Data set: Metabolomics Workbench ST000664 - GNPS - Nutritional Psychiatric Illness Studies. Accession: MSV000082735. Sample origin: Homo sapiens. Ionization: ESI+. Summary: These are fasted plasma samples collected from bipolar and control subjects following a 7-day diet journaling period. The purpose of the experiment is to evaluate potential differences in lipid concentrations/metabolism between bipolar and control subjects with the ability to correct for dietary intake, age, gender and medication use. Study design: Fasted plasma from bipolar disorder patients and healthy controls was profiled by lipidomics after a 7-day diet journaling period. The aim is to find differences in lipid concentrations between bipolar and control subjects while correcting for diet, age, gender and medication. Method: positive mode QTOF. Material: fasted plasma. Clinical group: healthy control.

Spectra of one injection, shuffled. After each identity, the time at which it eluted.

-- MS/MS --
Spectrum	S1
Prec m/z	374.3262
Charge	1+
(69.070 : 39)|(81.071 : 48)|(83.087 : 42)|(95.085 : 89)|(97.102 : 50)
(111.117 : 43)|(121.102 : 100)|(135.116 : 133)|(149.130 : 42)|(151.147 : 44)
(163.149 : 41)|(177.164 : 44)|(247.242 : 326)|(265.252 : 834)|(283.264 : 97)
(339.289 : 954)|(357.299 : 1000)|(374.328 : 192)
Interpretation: Lipid MG 18:1 (C21H40O4, [M+NH4]+); chains and positions are not fixed. Confidence 0.91. Retention 3.1 min.
Peak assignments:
81.071 C6H9+
95.085 C7H11+
97.102 C7H13+
111.117 C8H15+
121.102 C9H13+
163.149 C12H19+
177.164 C13H21+
247.242 C18H31+
265.252 C18H33O+
283.264 C18H35O2+
339.289 C21H39O3+
357.299 C21H41O4+
374.328 C21H44NO4+ (precursor)

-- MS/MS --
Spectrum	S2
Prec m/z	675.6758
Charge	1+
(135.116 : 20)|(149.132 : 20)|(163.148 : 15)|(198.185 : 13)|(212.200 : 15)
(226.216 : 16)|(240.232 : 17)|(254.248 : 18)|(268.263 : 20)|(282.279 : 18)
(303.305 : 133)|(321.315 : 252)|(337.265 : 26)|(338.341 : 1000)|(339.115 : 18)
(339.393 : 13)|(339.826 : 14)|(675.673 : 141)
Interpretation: Ion formula C44H87N2O2+; adduct and structure open. Confidence 0.98. Retention 4.6 min.
Peak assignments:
303.305 C22H39+
321.315 C22H41O+
338.341 C22H44NO+
675.673 C44H87N2O2+ (precursor)

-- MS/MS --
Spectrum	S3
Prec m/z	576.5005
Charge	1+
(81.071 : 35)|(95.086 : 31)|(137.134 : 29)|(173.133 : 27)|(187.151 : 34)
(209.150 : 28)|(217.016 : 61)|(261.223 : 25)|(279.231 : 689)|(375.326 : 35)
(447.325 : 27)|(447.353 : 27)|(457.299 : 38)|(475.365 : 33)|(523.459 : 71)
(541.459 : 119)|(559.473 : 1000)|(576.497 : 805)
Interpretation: Ion C36H66NO4+, likely [M+NH4]+ of C36H62O4; structure open. Confidence 0.96. Retention 4.0 min.
Peak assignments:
279.231 C18H31O2+
541.459 C36H61O3+
559.473 C36H63O4+
576.497 C36H66NO4+ (precursor)

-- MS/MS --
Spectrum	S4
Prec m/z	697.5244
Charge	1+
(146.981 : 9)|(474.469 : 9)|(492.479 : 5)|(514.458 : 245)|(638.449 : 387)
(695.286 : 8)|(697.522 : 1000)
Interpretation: Lipid SM 32:1;O2 (C37H75N2O6P, [M+Na]+); chains and positions are not fixed. Confidence 0.97. Retention 5.2 min.
Peak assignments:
638.449 C34H66NNaO6P+
697.522 C37H75N2NaO6P+ (precursor)

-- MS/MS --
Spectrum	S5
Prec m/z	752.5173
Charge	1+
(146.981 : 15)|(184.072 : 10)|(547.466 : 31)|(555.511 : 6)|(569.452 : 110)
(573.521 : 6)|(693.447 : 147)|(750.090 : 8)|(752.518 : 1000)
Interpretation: Ion C40H76NNaO8P+, likely [M+Na]+ of C40H76NO8P; structure open. Class: Glycerophospholipids. Confidence 0.98. Retention 5.7 min.
Peak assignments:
693.447 C37H67NaO8P+
752.518 C40H76NNaO8P+ (precursor)

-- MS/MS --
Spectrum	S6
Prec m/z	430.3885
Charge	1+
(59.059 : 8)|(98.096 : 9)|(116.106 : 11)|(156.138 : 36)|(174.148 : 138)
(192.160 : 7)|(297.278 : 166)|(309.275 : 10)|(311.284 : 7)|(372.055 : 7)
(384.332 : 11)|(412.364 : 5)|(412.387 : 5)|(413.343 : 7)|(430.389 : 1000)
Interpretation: Ion C25H52NO4+, likely [M+H]+ of C25H51NO4; structure open. Class: Fatty Acyls. Confidence 0.97. Retention 4.2 min.
Candidates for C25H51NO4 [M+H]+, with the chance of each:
17% CCCCCCCCCCCCCCCC(=O)OC(C)CN(CC(C)O)CC(C)O (in silico)
83% something else
Peak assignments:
98.096 C6H12N+
116.106 C6H14NO+
156.138 C9H18NO+
174.148 C9H20NO2+
297.278 C19H37O2+
430.389 C25H52NO4+ (precursor)

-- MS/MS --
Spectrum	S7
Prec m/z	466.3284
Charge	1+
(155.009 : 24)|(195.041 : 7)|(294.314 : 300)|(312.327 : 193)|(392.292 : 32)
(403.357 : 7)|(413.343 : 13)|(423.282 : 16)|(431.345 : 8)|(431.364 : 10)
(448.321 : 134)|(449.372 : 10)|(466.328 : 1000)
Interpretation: Ion C23H49NO6P+, likely [M+H]+ of C23H48NO6P; structure open. Class: Glycerophospholipids. Confidence 0.98. Retention 3.0 min.
Peak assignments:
294.314 C20H40N+
312.327 C20H42NO+
392.292 C20H43NO4P+
448.321 C23H47NO5P+
466.328 C23H49NO6P+ (precursor)

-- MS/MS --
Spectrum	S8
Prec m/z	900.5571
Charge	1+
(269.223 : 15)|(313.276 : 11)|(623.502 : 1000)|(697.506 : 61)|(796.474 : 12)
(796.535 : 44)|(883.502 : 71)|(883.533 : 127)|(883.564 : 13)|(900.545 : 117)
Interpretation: Level 3: PI 38:6 | C47H79O13P | [M+NH4]+. Sum composition; the individual chains are not resolved. Retention 5.2 min.
Peak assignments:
883.533 C47H80O13P+

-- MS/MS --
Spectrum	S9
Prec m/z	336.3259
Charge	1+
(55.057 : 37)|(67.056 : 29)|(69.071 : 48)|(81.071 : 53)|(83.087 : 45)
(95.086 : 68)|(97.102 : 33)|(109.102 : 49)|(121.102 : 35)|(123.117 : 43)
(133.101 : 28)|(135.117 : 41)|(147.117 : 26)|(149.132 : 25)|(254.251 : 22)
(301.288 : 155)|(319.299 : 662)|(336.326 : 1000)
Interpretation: Ion formula C22H42NO+; adduct and structure open. Confidence 0.99. Retention 3.9 min.
Peak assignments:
81.071 C6H9+
83.087 C6H11+
95.086 C7H11+
97.102 C7H13+
109.102 C8H13+
121.102 C9H13+
123.117 C9H15+
133.101 C10H13+
135.117 C10H15+
301.288 C22H37+
319.299 C22H39O+
336.326 C22H42NO+ (precursor)

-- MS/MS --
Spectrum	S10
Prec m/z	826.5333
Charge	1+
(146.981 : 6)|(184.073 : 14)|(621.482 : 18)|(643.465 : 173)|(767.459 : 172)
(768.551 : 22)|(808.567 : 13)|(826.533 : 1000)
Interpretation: Ion C46H78NNaO8P+, likely [M+Na]+ of C46H78NO8P; structure open. Class: Glycerophospholipids. Confidence 0.98. Retention 5.7 min.
Peak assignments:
767.459 C43H69NaO8P+
826.533 C46H78NNaO8P+ (precursor)

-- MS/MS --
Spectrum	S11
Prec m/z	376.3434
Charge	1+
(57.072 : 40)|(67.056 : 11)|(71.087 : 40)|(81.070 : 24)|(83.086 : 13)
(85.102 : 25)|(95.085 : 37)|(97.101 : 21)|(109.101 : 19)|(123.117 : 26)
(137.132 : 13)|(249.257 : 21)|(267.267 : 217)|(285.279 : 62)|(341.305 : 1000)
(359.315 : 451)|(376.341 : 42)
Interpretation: Ion formula C21H46NO4+; adduct and structure open. Class: Glycerolipids. Confidence 1.00. Retention 3.6 min.
Peak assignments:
267.267 C18H35O+
285.279 C18H37O2+
341.305 C21H41O3+
359.315 C21H43O4+
376.341 C21H46NO4+ (precursor)

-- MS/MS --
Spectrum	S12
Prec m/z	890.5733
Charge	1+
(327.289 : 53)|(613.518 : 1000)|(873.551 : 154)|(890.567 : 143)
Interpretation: Ion C46H85NO13P+, likely [M+NH4]+ of C46H81O13P; structure open. Class: Glycerophospholipids. Confidence 0.99. Retention 5.6 min.
Peak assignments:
327.289 C20H39O3+
613.518 C40H69O4+
873.551 C46H82O13P+
890.567 C46H85NO13P+ (precursor)

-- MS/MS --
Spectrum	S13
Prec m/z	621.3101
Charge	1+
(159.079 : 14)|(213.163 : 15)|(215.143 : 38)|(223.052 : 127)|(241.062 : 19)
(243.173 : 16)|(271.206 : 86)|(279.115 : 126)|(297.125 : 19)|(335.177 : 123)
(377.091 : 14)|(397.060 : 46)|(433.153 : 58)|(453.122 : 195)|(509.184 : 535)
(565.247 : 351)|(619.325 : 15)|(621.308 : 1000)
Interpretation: Ion C33H51O7P2+, likely [M+H]+ of C33H50O7P2; structure open. Class: Benzene and substituted derivatives. Confidence 0.95. Retention 4.8 min.
Candidates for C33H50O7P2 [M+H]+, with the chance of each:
30% CC(C)(C)c1ccc(OP2OCC3(CO2)COP(=O)(Oc2ccc(C(C)(C)C)cc2C(C)(C)C)OC3)c(C(C)(C)C)c1
4% CC(C)(C)c1ccc(OP2(=O)OCC3(CO2)COP(=O)(c2ccc(C(C)(C)C)cc2C(C)(C)C)OC3)c(C(C)(C)C)c1 (in silico)
66% something else
Peak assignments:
215.143 C15H19O+
223.052 C11H12O3P+
271.206 C19H27O+
279.115 C15H20O3P+
397.060 C17H19O7P2+
433.153 C19H31O7P2+
453.122 C21H27O7P2+
509.184 C25H35O7P2+
565.247 C29H43O7P2+
621.308 C33H51O7P2+ (precursor)

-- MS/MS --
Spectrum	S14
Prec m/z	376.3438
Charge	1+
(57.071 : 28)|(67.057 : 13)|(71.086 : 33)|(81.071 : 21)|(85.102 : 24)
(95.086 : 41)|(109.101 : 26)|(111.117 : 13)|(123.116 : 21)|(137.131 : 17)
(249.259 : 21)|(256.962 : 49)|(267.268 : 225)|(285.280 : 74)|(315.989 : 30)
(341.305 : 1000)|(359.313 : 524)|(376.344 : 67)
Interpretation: Ion C21H46NO4+, likely [M+NH4]+ of C21H42O4; structure open. Class: Glycerolipids. Confidence 1.00. Retention 4.1 min.
Peak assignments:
95.086 C7H11+
267.268 C18H35O+
285.280 C18H37O2+
341.305 C21H41O3+
376.344 C21H46NO4+ (precursor)

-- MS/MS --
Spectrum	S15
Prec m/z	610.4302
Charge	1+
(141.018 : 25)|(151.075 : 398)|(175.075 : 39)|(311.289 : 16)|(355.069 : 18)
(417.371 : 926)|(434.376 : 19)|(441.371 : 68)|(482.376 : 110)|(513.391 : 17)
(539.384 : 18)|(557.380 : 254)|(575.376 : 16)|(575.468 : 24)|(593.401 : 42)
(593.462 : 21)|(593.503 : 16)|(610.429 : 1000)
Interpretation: Ion C34H60NO8+, likely [M+NH4]+ of C34H56O8; structure open. Class: Prenol lipids. Confidence 0.99. Retention 3.1 min.
Candidates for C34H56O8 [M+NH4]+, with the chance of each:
19% Cc1c(OC2OC(C(=O)O)C(O)C(O)C2O)cc2c(c1C)OC(C)(CCCC(C)CCCC(C)CCCC(C)C)CC2 (in silico)
81% something else
Peak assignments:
151.075 C9H11O2+
175.075 C11H11O2+
417.371 C28H49O2+
441.371 C30H49O2+
482.376 C32H50O3+•
557.380 C34H53O6+
610.429 C34H60NO8+ (precursor)

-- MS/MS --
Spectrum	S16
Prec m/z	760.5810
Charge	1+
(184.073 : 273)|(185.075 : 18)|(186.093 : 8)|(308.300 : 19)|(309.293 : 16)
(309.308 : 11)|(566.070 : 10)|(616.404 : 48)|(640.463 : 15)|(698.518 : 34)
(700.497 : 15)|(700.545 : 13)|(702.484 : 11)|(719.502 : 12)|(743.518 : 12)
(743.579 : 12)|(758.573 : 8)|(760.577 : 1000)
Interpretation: Fragments are those of a phosphatidylcholine. Mass fits PC 34:1, C42H82NO8P, as [M+H]+. Retention 5.2 min.
Peak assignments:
184.073 C5H15NO4P+

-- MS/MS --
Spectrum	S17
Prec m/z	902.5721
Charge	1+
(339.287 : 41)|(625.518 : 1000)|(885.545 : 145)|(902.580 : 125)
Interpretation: Ion C47H85NO13P+, likely [M+NH4]+ of C47H81O13P; structure open. Class: Glycerophospholipids. Confidence 1.00. Retention 5.4 min.
Peak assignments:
885.545 C47H82O13P+
902.580 C47H85NO13P+ (precursor)

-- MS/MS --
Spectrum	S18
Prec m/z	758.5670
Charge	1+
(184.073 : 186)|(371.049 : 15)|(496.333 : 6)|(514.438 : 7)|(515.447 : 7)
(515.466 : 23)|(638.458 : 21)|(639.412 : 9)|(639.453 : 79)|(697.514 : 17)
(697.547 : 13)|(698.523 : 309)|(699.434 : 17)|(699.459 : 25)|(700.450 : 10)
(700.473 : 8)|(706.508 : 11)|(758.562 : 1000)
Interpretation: [M+H]+ of PC 34:2, C42H80NO8P (rule-based lipid annotation). Retention 5.2 min.
Peak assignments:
184.073 C5H15NO4P+
515.466 C31H63O5+
697.514 C40H74O7P+
698.523 C40H75O7P+•
758.562 C42H81NO8P+ (precursor)

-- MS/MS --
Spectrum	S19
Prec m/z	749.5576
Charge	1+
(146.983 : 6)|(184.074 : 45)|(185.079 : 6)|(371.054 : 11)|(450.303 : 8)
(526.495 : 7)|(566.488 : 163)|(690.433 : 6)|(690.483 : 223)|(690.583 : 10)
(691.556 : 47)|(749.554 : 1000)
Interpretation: Ion C41H79N2NaO6P+, likely [M+Na]+ of C41H79N2O6P; structure open. Class: Sphingolipids. Confidence 0.99. Retention 5.6 min.
Peak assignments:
690.483 C38H70NNaO6P+
749.554 C41H79N2NaO6P+ (precursor)

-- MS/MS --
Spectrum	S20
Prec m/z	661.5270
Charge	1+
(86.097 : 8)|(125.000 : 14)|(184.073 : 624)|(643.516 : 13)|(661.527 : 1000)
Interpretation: Ion C36H74N2O6P+, likely [M+H]+ of C36H73N2O6P; structure open. Class: Sphingolipids. Confidence 0.99. Retention 4.8 min.
Peak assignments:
184.073 C5H15NO4P+
661.527 C36H74N2O6P+ (precursor)

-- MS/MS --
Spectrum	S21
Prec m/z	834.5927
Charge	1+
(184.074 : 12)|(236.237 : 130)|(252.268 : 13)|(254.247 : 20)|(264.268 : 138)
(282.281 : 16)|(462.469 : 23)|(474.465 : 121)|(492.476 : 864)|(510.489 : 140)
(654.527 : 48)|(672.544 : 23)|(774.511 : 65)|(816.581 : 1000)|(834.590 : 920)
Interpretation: C44H83NO13, [M+H]+: Hex2Cer 32:1;O2 or an isomer (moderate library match). Class: dihexosylceramide. Retention 5.2 min.
Peak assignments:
236.237 C16H30N+
264.268 C18H34N+
474.465 C32H60NO+
816.581 C44H82NO12+
834.590 C44H84NO13+ (precursor)

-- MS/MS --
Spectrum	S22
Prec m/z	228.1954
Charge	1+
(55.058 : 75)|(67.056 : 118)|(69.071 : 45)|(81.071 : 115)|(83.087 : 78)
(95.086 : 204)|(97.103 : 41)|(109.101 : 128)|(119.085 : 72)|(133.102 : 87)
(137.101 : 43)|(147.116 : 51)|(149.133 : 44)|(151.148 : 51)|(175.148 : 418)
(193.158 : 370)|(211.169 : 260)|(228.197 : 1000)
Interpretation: Ion formula C13H26NO2+; adduct and structure open. Class: Fatty Acyls. Confidence 1.00. Retention 3.1 min.
Peak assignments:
69.071 C5H9+
81.071 C6H9+
95.086 C7H11+
109.101 C8H13+
119.085 C9H11+
133.102 C10H13+
149.133 C11H17+
151.148 C11H19+
175.148 C13H19+
193.158 C13H21O+
211.169 C13H23O2+
228.197 C13H26NO2+ (precursor)

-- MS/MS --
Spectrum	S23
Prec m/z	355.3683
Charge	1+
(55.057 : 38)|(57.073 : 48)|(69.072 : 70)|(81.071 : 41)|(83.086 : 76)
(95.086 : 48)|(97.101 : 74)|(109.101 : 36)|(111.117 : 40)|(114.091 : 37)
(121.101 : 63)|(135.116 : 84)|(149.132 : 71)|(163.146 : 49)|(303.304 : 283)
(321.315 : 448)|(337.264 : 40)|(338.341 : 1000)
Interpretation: Best ion formula, uncertain: C22H47N2O+. Confidence 0.81. Retention 4.6 min.
Peak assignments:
81.071 C6H9+
83.086 C6H11+
95.086 C7H11+
97.101 C7H13+
121.101 C9H13+
135.116 C10H15+
149.132 C11H17+
338.341 C22H44NO+

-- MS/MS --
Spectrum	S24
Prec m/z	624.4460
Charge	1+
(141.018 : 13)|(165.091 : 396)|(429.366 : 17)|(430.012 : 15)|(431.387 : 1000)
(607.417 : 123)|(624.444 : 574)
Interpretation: Ion C35H62NO8+, likely [M+NH4]+ of C35H58O8; structure open. Class: Prenol lipids. Confidence 1.00. Retention 3.2 min.
Candidates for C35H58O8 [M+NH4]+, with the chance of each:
23% Cc1c(C)c2c(c(C)c1OC1OC(C(=O)O)C(O)C(O)C1O)CCC(C)(CCCC(C)CCCC(C)CCCC(C)C)O2 (in silico)
77% something else
Peak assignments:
165.091 C10H13O2+
431.387 C29H51O2+
607.417 C35H59O8+
624.444 C35H62NO8+ (precursor)

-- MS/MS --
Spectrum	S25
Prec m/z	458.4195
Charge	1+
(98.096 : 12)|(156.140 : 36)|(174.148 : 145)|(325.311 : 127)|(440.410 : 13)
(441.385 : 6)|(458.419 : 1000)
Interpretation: Ion C27H56NO4+, likely [M+H]+ of C27H55NO4; structure open. Class: Fatty Acyls. Confidence 0.94. Retention 5.1 min.
Candidates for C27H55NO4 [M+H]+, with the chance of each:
10% CCCCCCCCCCCCCCCCCC(=O)OC(C)CN(CC(C)O)CC(C)O (in silico)
90% something else
Peak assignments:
98.096 C6H12N+
174.148 C9H20NO2+
325.311 C21H41O2+
440.410 C27H54NO3+
458.419 C27H56NO4+ (precursor)
